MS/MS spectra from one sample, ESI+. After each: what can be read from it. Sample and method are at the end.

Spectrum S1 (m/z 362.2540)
101.060 21% C5H9O2+
111.044 100% C6H7O2+
115.076 42% C6H11O2+
129.055 51% C6H9O3+
135.117 23% C10H15+
143.070 62% C7H11O3+
153.128 43% C10H17O+
161.081 65% C7H13O4+
185.154 34% C11H21O2+ (C7H15NO4 lost)
331.212 26% C17H31O6+ (CH5N lost)
Call: The ion is C18H36NO6+. Likely class: Fatty Acyls. Confidence 1.00. tR 10.5 min.

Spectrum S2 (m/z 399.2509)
83.086 22% C6H11+
98.984 15% H4O4P+
101.096 24% C6H13O+ (*CCOCCCC)
125.000 6% C2H6O4P+
143.011 16% C2H8O5P+
199.073 100% C6H16O5P+
243.100 3% C8H20O6P+ (C10H20O lost)
299.162 41% C12H28O6P+ (*OP(=O)(OCCOCCCC)OCCOCCCC)
399.251 8% C18H40O7P+ precursor
Call: Tri(butoxyethyl)phosphate, C18H39O7P, [M+H]+, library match (level 2). SMILES CCCCOCCOP(=O)(OCCOCCCC)OCCOCCCC. Compound class: Organic acids and derivatives > Organic phosphoric acids and derivatives. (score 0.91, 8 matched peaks). tR 10.5 min.

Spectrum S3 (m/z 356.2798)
89.060 21%
93.070 5% C7H9+
121.065 48% C8H9O+
133.086 15%
139.075 6% C8H11O2+
147.081 3%
165.091 43% C10H13O2+ (C10H25NO2 lost)
209.117 3%
227.128 100% C12H19O4+ (C8H19N lost)
320.256 4%
Call: The ion is C20H38NO4+. Likely class: Benzene and substituted derivatives. Confidence 1.00. tR 10.5 min.

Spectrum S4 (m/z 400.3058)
89.060 30%
121.065 40% C8H9O+
133.086 18%
165.091 32% C10H13O2+
199.073 20%
200.077 11%
271.154 100% C14H23O5+ (C8H19N lost)
300.166 9%
311.294 8% C20H39O2+ (C2H3NO3 lost)
383.281 9% C22H39O5+ (NH3 lost)
Call: The ion is C22H42NO5+. Confidence 1.00. tR 10.5 min.

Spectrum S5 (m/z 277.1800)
81.070 27% C6H9+ (C11H16O3 lost)
93.070 21% C7H9+ (C10H16O3 lost)
95.086 24% C7H11+ (C10H14O3 lost)
119.086 20% C9H11+ (C8H14O3 lost)
121.101 21% C9H13+ (C8H12O3 lost)
215.164 40%
235.170 100% C15H23O2+ (C2H2O lost)
259.206 48%
260.159 22%
277.181 95% C17H25O3+ precursor
Call: The ion is C17H25O3+. Confidence 0.99. tR 10.5 min.

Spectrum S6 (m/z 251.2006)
95.086 22% C7H11+ (C9H16O2 lost)
105.070 22% C8H9+ (C8H18O2 lost)
119.086 21% C9H11+ (C7H16O2 lost)
133.101 28% C10H13+ (C6H14O2 lost)
159.117 31%
163.112 24% C11H15O+ (C5H12O lost)
175.148 90% C13H19+ (C3H8O2 lost)
201.164 65% C15H21+ (CH6O2 lost)
219.175 100% C15H23O+ (CH4O lost)
251.201 23% C16H27O2+ precursor
Call: The ion is C16H27O2+. Confidence 1.00. tR 10.6 min.

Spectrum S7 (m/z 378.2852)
81.070 26% C6H9+
95.086 22% C7H11+
111.044 96% C6H7O2+
115.075 53% C6H11O2+
129.055 36% C6H9O3+
143.070 100% C7H11O3+
161.081 86% C7H13O4+
297.206 82% C17H29O4+ (C2H11NO2 lost)
315.217 26% C17H31O5+ (C2H9NO lost)
329.233 23% C18H33O5+ (CH7NO lost)
Call: C19H40NO6+; most likely C19H36O6 as [M+NH4]+. No structure assigned. Confidence 0.94. tR 10.6 min.

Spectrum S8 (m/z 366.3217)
83.086 12% C6H11+
85.101 100% C6H13+
89.060 85%
99.117 11% C7H15+
117.091 11% C6H13O2+
133.086 32%
141.164 13% C10H21+
185.190 13% C12H25O+ (C7H19NO4 lost)
273.243 18% C16H33O3+ (C3H11NO2 lost)
349.295 48% C19H41O5+ (NH3 lost)
Call: C19H44NO5+; most likely C19H40O5 as [M+NH4]+. No structure assigned. Likely class: Organooxygen compounds. Confidence 0.99. tR 10.7 min.

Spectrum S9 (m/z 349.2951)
83.086 11% C6H11+
85.101 100% C6H13+
87.044 10% C4H7O2+
89.060 86%
99.117 9% C7H15+
103.075 7% C5H11O2+
117.091 8% C6H13O2+
133.086 27%
141.164 9% C10H21+
185.190 7% C12H25O+ (C7H16O4 lost)
Call: The ion is C19H41O5+. Likely class: Organooxygen compounds. Confidence 1.00. tR 10.7 min.

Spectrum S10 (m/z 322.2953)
83.086 7% C6H11+
85.101 31% C6H13+
87.044 7% C4H7O2+
89.060 100%
131.107 15% C7H15O2+ (C10H25NO2 lost)
147.102 7% C7H15O3+ (C10H25NO lost)
229.216 14% C14H29O2+ (C3H11NO2 lost)
287.258 6% C17H35O3+ (H2O + NH3 lost)
305.269 11% C17H37O4+ (NH3 lost)
Call: C17H40NO4+; most likely C17H36O4 as [M+NH4]+. No structure assigned. Likely class: Organooxygen compounds. Confidence 0.99. tR 10.7 min.
Structure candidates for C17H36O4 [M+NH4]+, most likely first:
CCCCCCCCCCOCCOCCOCC(C)O (in silico) (0.16)
something else (0.84)

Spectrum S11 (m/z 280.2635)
81.070 100% C6H9+ (C12H25NO lost)
83.086 50% C6H11+ (C12H23NO lost)
95.086 100% C7H11+ (C11H23NO lost)
97.101 38% C7H13+ (C11H21NO lost)
109.101 71% C8H13+ (C10H21NO lost)
123.117 35% C9H15+ (C9H19NO lost)
133.101 38% C10H13+ (C8H21NO lost)
245.227 61% C18H29+ (H2O + NH3 lost)
263.237 59% C18H31O+ (NH3 lost)
280.264 44% C18H34NO+ precursor
Call: The ion is C18H34NO+. Confidence 0.99. tR 10.7 min.

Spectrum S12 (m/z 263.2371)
81.070 57% C6H9+ (C12H22O lost)
95.086 64% C7H11+ (C11H20O lost)
109.101 51% C8H13+ (C10H18O lost)
121.101 17% C9H13+ (C9H18O lost)
123.117 25% C9H15+ (C9H16O lost)
133.101 23% C10H13+ (C8H18O lost)
147.117 18% C11H15+ (C7H16O lost)
161.133 18% C12H17+ (C6H14O lost)
245.226 38% C18H29+ (H2O lost)
263.238 100% C18H31O+ precursor
Call: The ion is C18H31O+. Likely class: Fatty Acyls. Confidence 1.00. tR 10.7 min.

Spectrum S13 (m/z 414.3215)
89.060 40%
93.070 6% C7H9+
121.065 56% C8H9O+
133.086 21%
165.091 40% C10H13O2+
177.112 5%
209.118 11% C12H17O3+
271.154 100% C14H23O5+ (C9H21N lost)
291.232 5%
397.296 10% C23H41O5+ (NH3 lost)
Call: The ion is C23H44NO5+. Confidence 1.00. tR 10.7 min.

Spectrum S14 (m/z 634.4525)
85.101 20% C6H13+ (*CCCCCC)
87.044 16% C4H7O2+
89.060 100% C4H9O2+ (*CCOCCO)
121.065 23% C8H9O+
133.086 70% C6H13O3+ (*CCOCCOCCO)
147.081 13% C10H11O+
149.096 16% C10H13O+
177.113 16% C8H17O4+ (*CCOCCOCCOCCO)
247.206 22% C17H27O+ (*CCOc1ccc(CCCCCCCCC)cc1)
291.232 33% C19H31O2+ (*CCOCCOc1ccc(CCCCCCCCC)cc1)
Call: Neutral formula C33H60O10 ([M+NH4]+); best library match Nonoxynol-9, SMILES CCCCCCCCCc1ccc(OCCOCCOCCOCCOCCOCCOCCOCCOCCO)cc1. Belongs to Phenol ethers. tR 10.8 min.

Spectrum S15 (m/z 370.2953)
85.101 19% C6H13+
89.060 29%
93.070 8% C7H9+
121.065 72% C8H9O+
133.086 19%
139.075 7% C8H11O2+
165.091 55% C10H13O2+
209.117 5%
227.128 100% C12H19O4+ (C9H21N lost)
325.330 7%
Call: C21H40NO4+; most likely C21H36O4 as [M+NH4]+. No structure assigned. Likely class: Phenol ethers. Confidence 0.99. tR 10.8 min.
Structure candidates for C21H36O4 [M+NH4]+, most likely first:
CCCCCCC(C)(C)c1ccc(OCCOCCOCCO)cc1 (0.29)
something else (0.71)

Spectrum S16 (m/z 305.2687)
83.086 10% C6H11+
85.101 88% C6H13+
89.060 100%
90.977 13%
103.075 10% C5H11O2+
121.101 8% C9H13+ (C8H24O4 lost)
151.097 16% C6H15O4+ (C11H22 lost)
175.058 8%
189.074 9%
287.235 8%
Call: C17H37O4+; most likely C17H36O4 as [M+H]+. No structure assigned. Likely class: Organooxygen compounds. Confidence 0.94. tR 10.8 min.
Structure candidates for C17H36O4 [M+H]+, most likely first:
CCCCCCCCCCOCCOCCOCC(C)O (in silico) (0.17)
CCCCCCCCCCOCCOCCOCCCO (in silico) (0.03)
something else (0.80)

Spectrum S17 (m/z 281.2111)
81.070 40% C6H9+
93.070 43% C7H9+ (C10H20O3 lost)
95.086 36% C7H11+ (C10H18O3 lost)
119.086 40% C9H11+ (C8H18O3 lost)
133.101 38% C10H13+ (C7H16O3 lost)
161.096 36%
189.164 68% C14H21+ (C3H8O3 lost)
231.175 41% C16H23O+ (CH6O2 lost)
249.185 100% C16H25O2+ (CH4O lost)
281.211 49% C17H29O3+ precursor
Call: The ion is C17H29O3+. Confidence 1.00. tR 10.8 min.

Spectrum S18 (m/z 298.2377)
81.070 93% C6H9+
83.086 51% C6H11+
95.086 100% C7H11+
97.101 38% C7H13+
109.101 59% C8H13+ (C9H19NO3 lost)
123.117 37% C9H15+ (C8H17NO3 lost)
235.242 21%
245.226 64%
263.237 85%
266.212 74% C16H28NO2+ (CH4O lost)
Call: The ion is C17H32NO3+. Confidence 0.99. tR 10.8 min.

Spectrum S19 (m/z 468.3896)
85.101 52% C6H13+
87.044 8% C4H7O2+
89.060 100%
131.107 13% C7H15O2+
133.086 6%
141.164 6% C10H21+
177.112 7%
229.216 28% C14H29O2+
273.243 12%
451.363 9% C24H51O7+ (NH3 lost)
Call: C24H54NO7+; most likely C24H50O7 as [M+NH4]+. No structure assigned. Likely class: Organooxygen compounds. Confidence 0.99. tR 10.8 min.

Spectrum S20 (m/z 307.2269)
80.948 8%
81.070 9% C6H9+
95.085 8% C7H11+
107.085 10% C8H11+
109.064 7% C7H9O+ (C12H22O2 lost)
131.085 7%
153.091 100% C9H13O2+ (C10H18O lost)
163.057 7%
177.073 9%
249.184 7%
Call: The ion is C19H31O3+. Confidence 1.00. tR 10.8 min.

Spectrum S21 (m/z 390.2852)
83.049 18% C5H7O+
101.060 22% C5H9O2+
111.044 100% C6H7O2+
115.075 48% C6H11O2+
129.055 60% C6H9O3+
143.070 81% C7H11O3+
161.081 92% C7H13O4+
163.148 23% C12H19+
181.159 20% C12H21O+
213.185 22% C13H25O2+ (C7H15NO4 lost)
Call: C20H40NO6+; most likely C20H36O6 as [M+NH4]+. No structure assigned. Likely class: Fatty Acyls. Confidence 1.00. tR 10.9 min.

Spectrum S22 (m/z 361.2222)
111.008 4% C5H3O3+
129.018 100% C5H5O4+
157.013 6% C6H5O5+
185.081 51% C9H13O4+ (C9H20O3 lost)
281.153 5%
Call: Tributyl citrate, C18H32O7, [M+H]+, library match (level 2). SMILES CCCCOC(=O)CC(O)(CC(=O)OCCCC)C(=O)OCCCC. Class: Carboxylic acids and derivatives. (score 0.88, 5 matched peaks). tR 10.9 min.

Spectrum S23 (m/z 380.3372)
83.086 6% C6H11+
85.101 33% C6H13+
87.044 8% C4H7O2+
89.060 100%
103.075 4%
107.070 5% C4H11O3+
131.107 13% C7H15O2+
229.216 14%
287.258 9% C17H35O3+ (C3H11NO2 lost)
363.311 15% C20H43O5+ (NH3 lost)
Call: [M+NH4]+ of C20H42O5: 3,6,9,12-Tetraoxatetracosan-1-ol, CCCCCCCCCCCCOCCOCCOCCOCCO, or an isomer much like it. Likely class: Organooxygen compounds. Confidence 0.92. tR 10.9 min.
Structure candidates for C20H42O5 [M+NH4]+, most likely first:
3,6,9,12-Tetraoxatetracosan-1-ol, CCCCCCCCCCCCOCCOCCOCCOCCO (0.33)
CCCCCCCCCCOCCOCCOCC(C)OCC(C)O (in silico) (0.07)
something else (0.60)

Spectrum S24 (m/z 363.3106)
83.086 6% C6H11+
85.101 29% C6H13+
87.044 9% C4H7O2+
89.060 100%
131.107 13% C7H15O2+
147.102 3%
229.217 7% C14H29O2+ (C6H14O3 lost)
287.258 5% C17H35O3+ (C3H8O2 lost)
Call: The ion is C20H43O5+. Likely class: Organooxygen compounds. Confidence 1.00. tR 10.9 min.

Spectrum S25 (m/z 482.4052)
85.101 27% C6H13+
87.044 5% C4H7O2+
89.060 100%
111.117 5% C8H15+
133.086 67%
177.113 18%
195.123 5% C8H19O5+
239.149 7% C10H23O6+
283.175 40% C12H27O7+ (C13H29N lost)
465.379 37% C25H53O7+ (NH3 lost)
Call: C25H56NO7+; most likely C25H52O7 as [M+NH4]+. No structure assigned. Likely class: Organooxygen compounds. Confidence 0.98. tR 10.9 min.
Structure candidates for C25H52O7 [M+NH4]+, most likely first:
CCCCCCCCCCCCCOCCOCCOCCOCCOCCOCCO (0.30)
CC(C)CCCCCCCCCCOCCOCCOCCOCCOCCOCCO (0.09)
something else (0.61)

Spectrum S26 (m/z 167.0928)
109.076 6% C6H9N2+ (CH2N2O lost)
111.021 3%
124.087 4%
125.082 100% C5H9N4+ (C2H2O lost)
150.103 8%
167.093 13% C7H11N4O+ precursor
Call: C7H11N4O+; most likely C7H10N4O as [M+H]+. No structure assigned. Likely class: Organonitrogen compounds. Confidence 0.95. tR 11.0 min.
Structure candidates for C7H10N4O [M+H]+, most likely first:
CC(=O)Nc1nc(C)nc(C)n1 (in silico) (0.06)
CC(=O)Nc1nnc(C)c(C)n1 (in silico) (0.05)
N-[6-(methylamino)pyrimidin-4-yl]acetamide, CNc1cc(NC(C)=O)ncn1 (0.04)
something else (0.85)

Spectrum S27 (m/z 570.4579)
87.044 5% C4H7O2+
89.060 100% C4H9O2+
133.086 71% C6H13O3+
177.112 19% C8H17O4+
283.175 4% C12H27O7+
327.202 3%
371.228 30% C16H35O9+ (C13H29N lost)
Call: C29H64NO9+; most likely C29H60O9 as [M+NH4]+. No structure assigned. Likely class: Organooxygen compounds. Confidence 0.96. tR 11.1 min.
Structure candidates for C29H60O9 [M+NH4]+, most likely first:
CCCCCCCCCCCC(C)OCCOCCOCCOCCOCCOCCOCCOCCO (0.26)
CCCCCCCCCCCCCOCCOCCOCCOCCOCCOCCOCCOCCO (0.14)
CCCCCCCCCCC(CC)OCCOCCOCCOCCOCCOCCOCCOCCO (in silico) (0.04)
CCCCCCC(CCCCCC)OCCOCCOCCOCCOCCOCCOCCOCCO (in silico) (0.03)
something else (0.53)

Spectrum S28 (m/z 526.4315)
85.101 3%
87.044 4%
89.060 100%
133.086 71%
177.112 16%
239.150 3%
283.175 3%
327.202 43% C14H31O8+ (C13H29N lost)
Call: C27H60NO8+; most likely C27H56O8 as [M+NH4]+. No structure assigned. Likely class: Organooxygen compounds. Confidence 0.99. tR 11.1 min.
Structure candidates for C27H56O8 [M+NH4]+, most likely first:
CCCCCCCCCCCCCOCCOCCOCCOCCOCCOCCOCCO (0.19)
CCCCCCCCCCCC(C)OCCOCCOCCOCCOCCOCCOCCO (in silico) (0.10)
something else (0.71)

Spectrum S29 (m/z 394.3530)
85.101 21% C6H13+
89.060 99%
103.075 10% C5H11O2+
107.070 7% C4H11O3+
133.086 55%
151.097 10% C6H15O4+
177.112 9%
195.123 100% C8H19O5+ (C13H29N lost)
243.232 12%
377.327 7% C21H45O5+ (NH3 lost)
Call: C21H48NO5+; most likely C21H44O5 as [M+NH4]+. No structure assigned. Likely class: Organooxygen compounds. Confidence 0.96. tR 11.1 min.
Structure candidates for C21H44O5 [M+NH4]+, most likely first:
2-[2-[2-(2-tridecoxyethoxy)ethoxy]ethoxy]ethanol, CCCCCCCCCCCCCOCCOCCOCCOCCO (0.13)
2-[2-[2-(2-tridecan-7-yloxyethoxy)ethoxy]ethoxy]ethanol, CCCCCCC(CCCCCC)OCCOCCOCCOCCO (0.06)
CCCCCCCCCCCC(C)OCCOCCOCCOCCO (in silico) (0.04)
something else (0.77)

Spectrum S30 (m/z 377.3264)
85.101 55% C6H13+
87.081 13% C5H11O+
89.060 100%
103.075 21% C5H11O2+
107.070 9% C4H11O3+
133.086 54%
151.097 7% C6H15O4+
177.112 8%
195.123 63% C8H19O5+ (C13H26 lost)
243.233 9% C15H31O2+ (C6H14O3 lost)
Call: C21H45O5+; most likely C21H44O5 as [M+H]+. No structure assigned. Likely class: Organooxygen compounds. Confidence 0.97. tR 11.1 min.
Structure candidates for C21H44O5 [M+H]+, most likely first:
2-[2-[2-(2-tridecoxyethoxy)ethoxy]ethoxy]ethanol, CCCCCCCCCCCCCOCCOCCOCCOCCO (0.43)
2-[2-[2-[2-(11-methyldodecoxy)ethoxy]ethoxy]ethoxy]ethanol, CC(C)CCCCCCCCCCOCCOCCOCCOCCO (0.05)
something else (0.52)

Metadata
Source given for the study: environmental samples
Acquired on: Q Exactive
Setting: coral reef
Material: reef water dissolved organic matter
Data set: Moorea2021 Diel PearlJam Recharge
Tags: Coral reefs, DOM
Accession: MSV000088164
